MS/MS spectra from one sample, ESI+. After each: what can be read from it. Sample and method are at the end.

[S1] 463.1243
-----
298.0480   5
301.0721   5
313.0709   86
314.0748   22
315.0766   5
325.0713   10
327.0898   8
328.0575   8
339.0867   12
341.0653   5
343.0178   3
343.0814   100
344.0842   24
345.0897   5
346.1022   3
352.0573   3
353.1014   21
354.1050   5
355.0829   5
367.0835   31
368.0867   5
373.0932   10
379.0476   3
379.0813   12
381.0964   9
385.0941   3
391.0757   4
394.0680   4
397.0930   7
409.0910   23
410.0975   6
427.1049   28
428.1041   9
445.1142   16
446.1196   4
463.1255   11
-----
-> The ion is C22H23O11+. Retention time: 3.9 min.
Peaks:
- 301.0721 C16H13O6+
- 313.0709 C17H13O6+
- 325.0713 C18H13O6+
- 339.0867 C19H15O6+
- 341.0653 C18H13O7+
- 343.0814 C18H15O7+
- 353.1014 C20H17O6+
- 355.0829 C19H15O7+
- 373.0932 C19H17O8+ (loss of C3H6O3)
- 379.0813 C21H15O7+ (loss of CH8O4)
- 381.0964 C21H17O7+ (loss of CH6O4)
- 397.0930 C21H17O8+ (loss of CH6O3)
- 409.0910 C22H17O8+ (loss of 3 H2O)
- 445.1142 C22H21O10+ (loss of H2O)
- 463.1255 C22H23O11+ precursor

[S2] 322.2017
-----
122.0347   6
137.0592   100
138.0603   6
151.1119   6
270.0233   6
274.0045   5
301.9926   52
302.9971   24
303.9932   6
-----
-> The ion is C18H28NO4+. Retention time: 4.7 min.
Peaks:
- 137.0592 C8H9O2+
- 151.1119 C10H15O+

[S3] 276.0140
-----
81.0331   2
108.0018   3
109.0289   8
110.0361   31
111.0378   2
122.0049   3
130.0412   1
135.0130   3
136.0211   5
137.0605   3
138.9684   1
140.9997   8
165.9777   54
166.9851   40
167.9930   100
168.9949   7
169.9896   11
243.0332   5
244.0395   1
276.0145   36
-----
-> Likely formula C13H9NO2S2 ([M+H]+, ion C13H10NO2S2+). Likely class: Benzothiazoles. Retention time: 5.5 min.
Peaks:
- 109.0289 C6H5O2+
- 110.0361 C6H6O2+•
- 136.0211 C7H6NS+
- 140.9997 C6H5O2S+
- 165.9777 C7H4NS2+
- 166.9851 C7H5NS2+•
- 167.9930 C7H6NS2+
- 276.0145 C13H10NO2S2+ precursor
Chance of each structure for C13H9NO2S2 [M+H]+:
- 2-(1,3-benzothiazol-2-ylsulfanyl)benzene-1,4-diol, Oc1ccc(O)c(Sc2nc3ccccc3s2)c1: 20%
- 4-(1,3-benzothiazol-2-ylsulfanyl)benzene-1,3-diol, Oc1ccc(Sc2nc3ccccc3s2)c(O)c1: 13%
- Oc1ccc(Sc2nc3ccccc3s2)cc1O (in silico): 4%
- other: 63%

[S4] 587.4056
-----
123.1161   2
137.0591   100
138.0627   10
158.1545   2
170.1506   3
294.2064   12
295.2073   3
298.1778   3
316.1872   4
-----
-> The ion is C34H55N2O6+. Likely class: Phenols. Retention time: 6.1 min.
Peaks:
- 137.0591 C8H9O2+
- 294.2064 C17H28NO3+
Chance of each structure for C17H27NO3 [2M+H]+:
- Nordihydrocapsaicin, COc1cc(CNC(=O)CCCCCC(C)C)ccc1O: 30%
- Nonivamide, CCCCCCCCC(=O)NCc1ccc(O)c(OC)c1: 30%
- other: 40%

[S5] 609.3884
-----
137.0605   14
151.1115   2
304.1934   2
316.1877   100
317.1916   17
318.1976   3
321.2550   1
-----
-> The ion is C34H54N2NaO6+. This ion alone may not settle the call. Retention time: 6.1 min.
Peaks:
- 137.0605 C8H9O2+
- 316.1877 C17H27NNaO3+

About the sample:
Source given for the study: food metagenome
Mass spectrometer: maXis
Preparation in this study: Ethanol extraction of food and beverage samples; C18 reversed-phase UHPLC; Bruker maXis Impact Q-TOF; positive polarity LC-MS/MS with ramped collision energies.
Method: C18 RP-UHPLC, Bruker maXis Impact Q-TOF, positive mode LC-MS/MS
Material: food and beverage
Extract: ethanol
Title: Global Foodomics dataset 3500
Accession: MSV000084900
